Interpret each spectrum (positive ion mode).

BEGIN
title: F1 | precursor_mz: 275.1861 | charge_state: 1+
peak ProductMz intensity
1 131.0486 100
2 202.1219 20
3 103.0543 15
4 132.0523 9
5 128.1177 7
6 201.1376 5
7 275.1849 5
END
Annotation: C15H23N4O+; most likely C15H22N4O as [M+H]+. No structure assigned. (p = 0.94). It comes off at 201 s.
Assigned peaks: 103.0543: C8H7+ | 128.1177: C6H14N3+ | 131.0486: C9H7O+ | 201.1376: C13H17N2+ | 202.1219: C13H16NO+ | 275.1849: C15H23N4O+ precursor
Structure candidates for C15H22N4O [M+H]+, most likely first: CNC(=N)NCCCCNC(=O)C=Cc1ccccc1 (in silico) 0.22 | other 0.78

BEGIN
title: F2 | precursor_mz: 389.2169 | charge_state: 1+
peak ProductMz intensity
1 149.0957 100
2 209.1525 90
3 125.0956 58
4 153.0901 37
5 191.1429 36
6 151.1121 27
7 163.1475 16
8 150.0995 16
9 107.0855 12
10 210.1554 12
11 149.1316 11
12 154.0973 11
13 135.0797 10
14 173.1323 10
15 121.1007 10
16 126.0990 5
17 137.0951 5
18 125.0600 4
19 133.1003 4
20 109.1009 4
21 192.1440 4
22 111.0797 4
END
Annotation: C19H33O8+; most likely C19H32O8 as [M+H]+. No structure assigned. Likely class: Fatty Acyls. (p = 0.99). It comes off at 196 s.
Assigned peaks: 107.0855: C8H11+ | 109.1009: C8H13+ | 111.0797: C7H11O+ | 121.1007: C9H13+ | 125.0600: C7H9O2+ | 125.0956: C8H13O+ | 133.1003: C10H13+ | 135.0797: C9H11O+ | 137.0951: C9H13O+ | 149.0957: C10H13O+ | 149.1316: C11H17+ | 151.1121: C10H15O+ | 153.0901: C9H13O2+ | 163.1475: C12H19+ | 173.1323: C13H17+ | 191.1429: C13H19O+ | 209.1525: C13H21O2+

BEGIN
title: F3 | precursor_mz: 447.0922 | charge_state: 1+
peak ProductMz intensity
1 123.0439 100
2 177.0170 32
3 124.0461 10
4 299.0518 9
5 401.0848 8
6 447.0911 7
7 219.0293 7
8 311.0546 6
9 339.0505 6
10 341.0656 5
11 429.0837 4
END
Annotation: The ion is C21H19O11+. (p = 0.99). It comes off at 38 s.
Assigned peaks: 123.0439: C7H7O2+ | 177.0170: C9H5O4+ | 219.0293: C11H7O5+ | 299.0518: C16H11O6+ | 311.0546: C17H11O6+ | 339.0505: C18H11O7+ | 341.0656: C18H13O7+ | 401.0848: C20H17O9+ | 429.0837: C21H17O10+ | 447.0911: C21H19O11+ precursor

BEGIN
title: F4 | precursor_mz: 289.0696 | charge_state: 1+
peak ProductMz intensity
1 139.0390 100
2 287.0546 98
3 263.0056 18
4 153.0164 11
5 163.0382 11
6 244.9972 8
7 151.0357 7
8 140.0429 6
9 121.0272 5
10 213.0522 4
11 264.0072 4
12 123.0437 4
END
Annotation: C15H13O6+; most likely C15H12O6 as [M+H]+. No structure assigned. (p = 0.93). It comes off at 204 s.
Assigned peaks: 121.0272: C7H5O2+ | 123.0437: C7H7O2+ | 139.0390: C7H7O3+ | 153.0164: C7H5O4+ | 163.0382: C9H7O3+ | 213.0522: C13H9O3+
Structure candidates, most likely first: 4-(5,7-dihydroxy-2H-chromen-3-yl)benzene-1,2,3-triol, Oc1cc(O)c2c(c1)OCC(c1ccc(O)c(O)c1O)=C2 as [M+H]+ 0.07 | Oc1ccc2c(c1)OC1c3c(O)cc(O)cc3OC2C1O as [M+H]+ 0.05 | Epigallocatechin, Oc1cc(O)c2c(c1)OC(c1cc(O)c(O)c(O)c1)C(O)C2 as [M+H-H2O]+ 0.04 | 2-(3,4-dihydroxyphenyl)-4H-chromene-4,5,7-triol, Oc1cc(O)c2c(c1)OC(c1ccc(O)c(O)c1)=CC2O as [M+H]+ 0.03 | other 0.81

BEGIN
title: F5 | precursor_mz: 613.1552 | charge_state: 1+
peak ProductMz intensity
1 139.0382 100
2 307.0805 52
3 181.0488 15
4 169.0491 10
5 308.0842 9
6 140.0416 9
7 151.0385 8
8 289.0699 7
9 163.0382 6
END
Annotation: The ion is C30H29O14+. Likely class: Flavonoids. (p = 1.00). It comes off at 90 s.
Assigned peaks: 139.0382: C7H7O3+ | 151.0385: C8H7O3+ | 163.0382: C9H7O3+ | 169.0491: C8H9O4+ | 181.0488: C9H9O4+ | 289.0699: C15H13O6+ | 307.0805: C15H15O7+

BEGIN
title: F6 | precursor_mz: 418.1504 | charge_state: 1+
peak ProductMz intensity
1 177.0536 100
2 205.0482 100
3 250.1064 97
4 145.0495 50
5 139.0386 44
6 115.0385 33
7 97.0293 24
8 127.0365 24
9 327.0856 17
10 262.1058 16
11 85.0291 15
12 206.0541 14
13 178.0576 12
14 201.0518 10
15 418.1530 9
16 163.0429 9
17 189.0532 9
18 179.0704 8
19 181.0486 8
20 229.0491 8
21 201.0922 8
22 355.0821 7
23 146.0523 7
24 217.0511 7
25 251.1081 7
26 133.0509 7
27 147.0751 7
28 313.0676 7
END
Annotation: C21H23NO8, [M+H]+: N-ethyl-2-pyrrolidinone substituted flavan-3-ols (three hydroxy groups on B-ring) or an isomer (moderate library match). CCN1C(=O)CCC1c1c(O)cc(O)c2c1OC(c1cc(O)c(O)c(O)c1)C(O)C2. It comes off at 208 s.
Assigned peaks: 139.0386: C7H7O3+ | 177.0536: C10H9O3+ | 189.0532: C11H9O3+ | 205.0482: C11H9O4+ | 250.1064: C13H16NO4+ | 418.1530: C21H24NO8+ precursor

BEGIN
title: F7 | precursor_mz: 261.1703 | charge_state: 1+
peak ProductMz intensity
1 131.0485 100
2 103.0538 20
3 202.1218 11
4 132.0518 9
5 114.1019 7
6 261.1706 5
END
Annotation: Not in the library, but it fragments like Coumaroyl agmatine (NC(N)=NCCCCNC(=O)C=Cc1ccc(O)cc1) offset by -15.9949 = -O. That gives C14H20N4O ([M+H]+). Suggests one oxygen fewer (a deoxy form). It comes off at 183 s.
Assigned peaks: 103.0538: C8H7+ | 114.1019: C5H12N3+ | 131.0485: C9H7O+ | 202.1218: C13H16NO+ | 261.1706: C14H21N4O+ precursor

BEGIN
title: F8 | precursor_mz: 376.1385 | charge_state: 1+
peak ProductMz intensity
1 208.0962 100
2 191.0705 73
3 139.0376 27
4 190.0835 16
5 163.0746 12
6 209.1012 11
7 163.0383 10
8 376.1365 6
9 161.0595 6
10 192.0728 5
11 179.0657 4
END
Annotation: C19H22NO7+; most likely C19H21NO7 as [M+H]+. No structure assigned. (p = 0.99). It comes off at 162 s.
Assigned peaks: 139.0376: C7H7O3+ | 161.0595: C10H9O2+ | 163.0383: C9H7O3+ | 163.0746: C10H11O2+ | 191.0705: C11H11O3+ | 208.0962: C11H14NO3+ | 376.1365: C19H22NO7+ precursor

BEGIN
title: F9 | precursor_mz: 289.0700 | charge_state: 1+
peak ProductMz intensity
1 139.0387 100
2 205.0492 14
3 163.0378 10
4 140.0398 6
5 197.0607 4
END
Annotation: The ion is C15H13O6+. Likely class: Flavonoids. (p = 1.00). It comes off at 90 s.
Assigned peaks: 139.0387: C7H7O3+ | 163.0378: C9H7O3+ | 197.0607: C13H9O2+ | 205.0492: C11H9O4+
Structure candidates, most likely first: Epigallocatechin, Oc1cc(O)c2c(c1)OC(c1cc(O)c(O)c(O)c1)C(O)C2 as [M+H-H2O]+ 0.30 | O=C1C=CC(C2Oc3cc(O)cc(O)c3CC2O)=CC1=O as [M+H]+ 0.05 | other 0.65

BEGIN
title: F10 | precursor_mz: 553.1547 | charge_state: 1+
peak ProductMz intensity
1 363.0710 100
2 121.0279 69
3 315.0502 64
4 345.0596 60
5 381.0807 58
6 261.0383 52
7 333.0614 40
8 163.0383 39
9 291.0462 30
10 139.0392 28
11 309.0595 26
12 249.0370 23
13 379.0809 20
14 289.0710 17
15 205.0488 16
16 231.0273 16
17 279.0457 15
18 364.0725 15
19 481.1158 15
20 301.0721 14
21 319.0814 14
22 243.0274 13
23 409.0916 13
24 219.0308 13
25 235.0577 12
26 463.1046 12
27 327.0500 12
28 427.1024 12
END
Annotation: C25H29O14+; most likely C25H28O14 as [M+H]+. No structure assigned. (p = 0.96). It comes off at 205 s.
Assigned peaks: 121.0279: C7H5O2+ | 139.0392: C7H7O3+ | 163.0383: C9H7O3+ | 205.0488: C11H9O4+ | 231.0273: C12H7O5+ | 235.0577: C12H11O5+ | 243.0274: C13H7O5+ | 249.0370: C12H9O6+ | 261.0383: C13H9O6+ | 289.0710: C15H13O6+ | 291.0462: C14H11O7+ | 301.0721: C16H13O6+ | 309.0595: C14H13O8+ | 315.0502: C16H11O7+ | 319.0814: C16H15O7+ | 327.0500: C17H11O7+ | 333.0614: C16H13O8+ | 345.0596: C17H13O8+ | 363.0710: C17H15O9+ | 381.0807: C17H17O10+ | 409.0916: C22H17O8+ | 427.1024: C22H19O9+

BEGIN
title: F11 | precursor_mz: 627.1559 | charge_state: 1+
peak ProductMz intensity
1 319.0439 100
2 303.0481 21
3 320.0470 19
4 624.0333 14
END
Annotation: The ion is C27H31O17+. Likely class: Flavonoids. (p = 1.00). It comes off at 213 s.
Assigned peaks: 303.0481: C15H11O7+ | 319.0439: C15H11O8+

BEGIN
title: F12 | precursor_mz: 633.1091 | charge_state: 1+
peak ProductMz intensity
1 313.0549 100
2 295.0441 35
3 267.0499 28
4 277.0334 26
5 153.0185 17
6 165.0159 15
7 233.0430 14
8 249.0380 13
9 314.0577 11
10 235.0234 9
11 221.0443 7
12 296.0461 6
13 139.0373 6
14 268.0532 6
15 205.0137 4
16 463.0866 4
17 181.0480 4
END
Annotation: C28H25O17+; most likely C28H24O17 as [M+H]+. No structure assigned. (p = 0.96). It comes off at 115 s.
Assigned peaks: 139.0373: C7H7O3+ | 153.0185: C7H5O4+ | 181.0480: C9H9O4+ | 221.0443: C11H9O5+ | 233.0430: C12H9O5+ | 235.0234: C11H7O6+ | 249.0380: C12H9O6+ | 267.0499: C12H11O7+ | 277.0334: C13H9O7+ | 295.0441: C13H11O8+ | 313.0549: C13H13O9+ | 463.0866: C21H19O12+
Structure candidates for C28H24O17 [M+H]+, most likely first: O=C(OC1Cc2c(O)cc3c(c2OC1c1cc(O)c(O)c(O)c1)C1(O)C(=O)OC(C(O)CO)C1(O)O3)c1cc(O)c(O)c(O)c1 0.37 | O=C1OC(C(O)COc2c(O)cc(O)c3c2OC(c2cc(O)c(O)c(O)c2)C(OC(=O)c2cc(O)c(O)c(O)c2)C3)C(O)=C1O 0.03 | other 0.60

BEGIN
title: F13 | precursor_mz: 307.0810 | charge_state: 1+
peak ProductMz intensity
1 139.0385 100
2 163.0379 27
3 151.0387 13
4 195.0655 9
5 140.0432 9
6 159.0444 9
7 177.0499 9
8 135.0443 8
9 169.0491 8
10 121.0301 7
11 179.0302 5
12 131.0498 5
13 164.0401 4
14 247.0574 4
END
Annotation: Putatively Epigallocatechin (C15H14O7, [M+H]+): Oc1cc(O)c2c(c1)OC(c1cc(O)c(O)c(O)c1)C(O)C2. It comes off at 53 s.
Assigned peaks: 135.0443: C8H7O2+ | 139.0385: C7H7O3+ | 151.0387: C8H7O3+ | 159.0444: C10H7O2+ | 163.0379: C9H7O3+ | 169.0491: C8H9O4+ | 195.0655: C10H11O4+ | 247.0574: C13H11O5+

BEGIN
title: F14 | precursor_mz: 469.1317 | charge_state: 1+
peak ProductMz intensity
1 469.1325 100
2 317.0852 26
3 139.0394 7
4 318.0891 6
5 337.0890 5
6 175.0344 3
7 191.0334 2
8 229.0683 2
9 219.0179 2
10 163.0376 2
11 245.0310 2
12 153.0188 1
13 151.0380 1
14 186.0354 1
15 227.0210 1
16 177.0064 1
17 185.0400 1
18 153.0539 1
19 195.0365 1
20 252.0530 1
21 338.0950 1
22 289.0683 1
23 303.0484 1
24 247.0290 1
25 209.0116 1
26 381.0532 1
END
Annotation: C19H26NaO12+; most likely C19H26O12 as [M+Na]+. No structure assigned. (p = 0.94). It comes off at 201 s.
Assigned peaks: 139.0394: C7H7O3+ | 151.0380: C8H7O3+ | 153.0188: C7H5O4+ | 153.0539: C8H9O3+ | 163.0376: C9H7O3+ | 175.0344: C8H8NaO3+ | 185.0400: C6H10NaO5+ | 191.0334: C10H7O4+ | 247.0290: C5H11O11+ | 289.0683: C13H14NaO6+ | 303.0484: C13H12NaO7+ | 337.0890: C14H18NaO8+ | 469.1325: C19H26NaO12+ precursor

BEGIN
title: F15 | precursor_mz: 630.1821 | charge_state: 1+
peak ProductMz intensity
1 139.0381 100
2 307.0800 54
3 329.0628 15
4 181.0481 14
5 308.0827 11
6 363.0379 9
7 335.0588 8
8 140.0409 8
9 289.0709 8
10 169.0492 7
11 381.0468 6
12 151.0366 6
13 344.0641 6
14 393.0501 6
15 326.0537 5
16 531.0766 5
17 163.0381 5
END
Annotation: The ion is C30H32NO14+. Likely class: Flavonoids. (p = 0.94). It comes off at 98 s.
Assigned peaks: 139.0381: C7H7O3+ | 163.0381: C9H7O3+ | 169.0492: C8H9O4+ | 181.0481: C9H9O4+ | 289.0709: C15H13O6+ | 307.0800: C15H15O7+ | 326.0537: C6H16NO14+ | 329.0628: C17H13O7+ | 335.0588: C12H15O11+ | 531.0766: C24H19O14+

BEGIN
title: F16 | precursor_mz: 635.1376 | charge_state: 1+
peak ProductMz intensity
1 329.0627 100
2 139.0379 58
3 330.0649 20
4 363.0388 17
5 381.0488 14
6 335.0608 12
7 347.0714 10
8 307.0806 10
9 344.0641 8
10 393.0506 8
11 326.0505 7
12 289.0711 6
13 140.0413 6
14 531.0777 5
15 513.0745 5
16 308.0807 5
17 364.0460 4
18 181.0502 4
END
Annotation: The ion is C30H28NaO14+. (p = 1.00). It comes off at 92 s.
Assigned peaks: 139.0379: C7H7O3+ | 181.0502: C9H9O4+ | 289.0711: C15H13O6+ | 307.0806: C15H15O7+ | 335.0608: C12H15O11+ | 513.0745: C26H18NaO10+ | 531.0777: C24H19O14+

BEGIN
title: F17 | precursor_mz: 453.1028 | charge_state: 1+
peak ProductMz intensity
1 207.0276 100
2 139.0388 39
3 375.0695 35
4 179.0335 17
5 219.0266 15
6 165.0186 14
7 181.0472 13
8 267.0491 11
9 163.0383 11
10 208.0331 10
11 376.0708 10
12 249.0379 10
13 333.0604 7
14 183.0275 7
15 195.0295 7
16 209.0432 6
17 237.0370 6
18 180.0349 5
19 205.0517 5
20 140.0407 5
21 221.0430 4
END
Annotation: C20H21O12+; most likely C20H20O12 as [M+H]+. No structure assigned. (p = 0.95). It comes off at 44 s.
Assigned peaks: 139.0388: C7H7O3+ | 163.0383: C9H7O3+ | 165.0186: C8H5O4+ | 179.0335: C9H7O4+ | 181.0472: C9H9O4+ | 183.0275: C8H7O5+ | 195.0295: C9H7O5+ | 207.0276: C10H7O5+ | 209.0432: C10H9O5+ | 219.0266: C11H7O5+ | 221.0430: C11H9O5+ | 237.0370: C11H9O6+ | 249.0379: C12H9O6+ | 267.0491: C12H11O7+ | 333.0604: C16H13O8+ | 375.0695: C18H15O9+

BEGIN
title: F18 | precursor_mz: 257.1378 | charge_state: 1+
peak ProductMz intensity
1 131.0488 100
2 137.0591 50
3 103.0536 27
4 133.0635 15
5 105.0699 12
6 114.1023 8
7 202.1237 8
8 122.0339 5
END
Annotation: C13H21O5+; most likely C13H20O5 as [M+H]+. No structure assigned. (p = 0.97). It comes off at 184 s.
Assigned peaks: 103.0536: C8H7+ | 105.0699: C8H9+ | 131.0488: C9H7O+ | 133.0635: C9H9O+ | 137.0591: C8H9O2+
Structure candidates for C13H20O5 [M+H]+, most likely first: 2-[4-(3-Hydroxypropyl)-2-methoxyphenoxy]-1,3-propanediol, COc1cc(CCCO)ccc1OC(CO)CO 0.38 | COc1cc(CCC(O)CC(O)CO)ccc1O (in silico) 0.07 | 6-(3-hydroxy-4-methoxyphenyl)hexane-1,2,4-triol, COc1ccc(CCC(O)CC(O)CO)cc1O 0.03 | other 0.52

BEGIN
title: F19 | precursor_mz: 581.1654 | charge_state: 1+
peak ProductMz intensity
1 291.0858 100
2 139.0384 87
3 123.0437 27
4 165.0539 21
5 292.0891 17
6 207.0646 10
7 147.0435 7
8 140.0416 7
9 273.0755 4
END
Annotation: The ion is C30H29O12+. Likely class: Flavonoids. (p = 1.00). It comes off at 187 s.
Assigned peaks: 123.0437: C7H7O2+ | 139.0384: C7H7O3+ | 147.0435: C9H7O2+ | 165.0539: C9H9O3+ | 207.0646: C11H11O4+ | 273.0755: C15H13O5+ | 291.0858: C15H15O6+

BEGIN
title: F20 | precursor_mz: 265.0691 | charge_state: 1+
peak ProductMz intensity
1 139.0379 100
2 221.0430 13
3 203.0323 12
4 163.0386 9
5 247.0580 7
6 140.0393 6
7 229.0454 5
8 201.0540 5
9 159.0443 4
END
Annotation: C13H13O6+; most likely C13H12O6 as [M+H]+. No structure assigned. (p = 0.95). It comes off at 103 s.
Assigned peaks: 139.0379: C7H7O3+ | 159.0443: C10H7O2+ | 163.0386: C9H7O3+ | 201.0540: C12H9O3+ | 203.0323: C11H7O4+ | 221.0430: C11H9O5+ | 247.0580: C13H11O5+

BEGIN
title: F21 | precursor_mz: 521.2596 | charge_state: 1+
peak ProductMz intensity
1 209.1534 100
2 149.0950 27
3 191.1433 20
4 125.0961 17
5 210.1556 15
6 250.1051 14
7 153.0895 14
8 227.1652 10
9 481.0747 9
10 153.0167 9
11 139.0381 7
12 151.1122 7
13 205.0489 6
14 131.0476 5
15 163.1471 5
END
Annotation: C24H41O12+; most likely C24H40O12 as [M+H]+. No structure assigned. Likely class: Fatty Acyls. (p = 0.94). It comes off at 200 s.
Assigned peaks: 125.0961: C8H13O+ | 131.0476: C9H7O+ | 139.0381: C7H7O3+ | 149.0950: C10H13O+ | 151.1122: C10H15O+ | 153.0167: C7H5O4+ | 153.0895: C9H13O2+ | 163.1471: C12H19+ | 191.1433: C13H19O+ | 205.0489: C11H9O4+ | 209.1534: C13H21O2+ | 227.1652: C13H23O3+
Structure candidates for C24H40O12 [M+H]+, most likely first: CC1=CC(=O)CC(C)(C)C1(O)CCC(C)OC1OC(COC2OC(CO)C(O)C2O)C(O)C(O)C1O 0.20 | CC(C=CC1(O)C(C)CC(=O)CC1(C)C)OC1OC(COC2OCC(O)C(O)C2O)C(O)C(O)C1O 0.05 | 7,8-Dihydrovomifoliol 9-[apiosyl-(1->6)-glucoside], CC1=CC(=O)CC(C)(C)C1(O)CCC(C)OC1OC(COC2OCC(O)(CO)C2O)C(O)C(O)C1O 0.03 | other 0.72

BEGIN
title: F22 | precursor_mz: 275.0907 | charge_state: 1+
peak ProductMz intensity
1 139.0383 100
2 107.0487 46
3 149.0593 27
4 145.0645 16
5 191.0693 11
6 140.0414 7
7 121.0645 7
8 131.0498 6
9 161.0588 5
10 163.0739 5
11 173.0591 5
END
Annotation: [M+H]+, C15H14O5, Oc1ccc(C2Oc3cc(O)cc(O)c3CC2O)cc1, Afzelechin [level 2]. Compound class: Flavonoids. It comes off at 207 s.
Assigned peaks: 107.0487: C7H7O+ hydroxybenzyl | 121.0645: C8H9O+ | 139.0383: C7H7O3+ | 145.0645: C10H9O+ | 149.0593: C9H9O2+ | 161.0588: C10H9O2+ | 163.0739: C10H11O2+ | 173.0591: C11H9O2+ | 191.0693: C11H11O3+

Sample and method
Source given for the study: food metagenome
Mass spectrometer: maXis
Study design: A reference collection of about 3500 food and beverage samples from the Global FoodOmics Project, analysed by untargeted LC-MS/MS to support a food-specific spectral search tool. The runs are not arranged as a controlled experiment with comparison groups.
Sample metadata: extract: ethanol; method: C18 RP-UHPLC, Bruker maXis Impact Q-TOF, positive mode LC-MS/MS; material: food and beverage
Title: Global Foodomics dataset 3500
